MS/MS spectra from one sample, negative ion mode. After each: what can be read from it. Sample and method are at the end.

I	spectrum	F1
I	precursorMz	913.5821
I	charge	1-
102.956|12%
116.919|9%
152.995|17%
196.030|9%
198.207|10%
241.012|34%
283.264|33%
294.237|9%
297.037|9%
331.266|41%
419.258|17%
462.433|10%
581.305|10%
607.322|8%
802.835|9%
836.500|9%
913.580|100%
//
Fragments are those of a phosphatidylinositol. Mass fits PI 18:0_22:4, C49H87O13P, as [M-H]-. Retention time: 9.1 min. Collision energy 25.
Peaks:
  152.995 C3H6O5P-
  241.012 C6H10O8P-
  283.264 C18H35O2-
  419.258 C28H35O3-
  913.580 C49H86O13P- (precursor)

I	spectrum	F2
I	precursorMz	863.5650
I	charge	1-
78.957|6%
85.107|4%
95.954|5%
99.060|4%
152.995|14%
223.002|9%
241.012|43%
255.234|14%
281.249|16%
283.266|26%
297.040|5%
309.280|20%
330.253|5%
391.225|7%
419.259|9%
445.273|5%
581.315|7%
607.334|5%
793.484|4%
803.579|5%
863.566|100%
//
phosphatidylinositol; PI 36:1; C45H85O13P; [M-H]-. Retention time: 9.1 min. Collision energy 25.
Peaks:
  152.995 C3H6O5P-
  223.002 C6H8O7P-
  241.012 C6H10O8P-
  255.234 C16H31O2-
  281.249 C18H33O2-
  297.040 C16H9O6-
  309.280 C20H37O2-
  391.225 C19H36O6P-
  419.259 C28H35O3-
  445.273 C23H42O6P-
  863.566 C45H84O13P- (precursor)

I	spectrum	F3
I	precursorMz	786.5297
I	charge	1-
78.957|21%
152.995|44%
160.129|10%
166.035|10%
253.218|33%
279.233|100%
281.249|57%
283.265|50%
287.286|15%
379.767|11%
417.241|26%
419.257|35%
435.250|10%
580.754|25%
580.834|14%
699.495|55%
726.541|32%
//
Lipid: PS 36:2 (C42H78NO10P, [M-H]-). Retention time: 9.1 min. Collision energy 25.
Peaks:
  166.035 C4H8NO6-
  253.218 C16H29O2-
  279.233 C18H31O2-
  281.249 C18H33O2-
  283.265 C18H35O2-
  417.241 C21H38O6P-
  419.257 C21H40O6P-

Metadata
Species: Homo sapiens
Acquired on: Thermo Q Exactive Orbitrap
Preparation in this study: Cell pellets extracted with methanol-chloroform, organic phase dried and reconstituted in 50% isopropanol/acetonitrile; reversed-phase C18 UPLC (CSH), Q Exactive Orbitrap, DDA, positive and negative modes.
Method: negative ion mode
Strain: RCC4
Extract: methanol-chloroform lipid extraction
Genotype: STBD1 knockdown (shSTBD1)
Medium: DMEM with 10% fetal bovine serum
Material: renal cancer cells
Title: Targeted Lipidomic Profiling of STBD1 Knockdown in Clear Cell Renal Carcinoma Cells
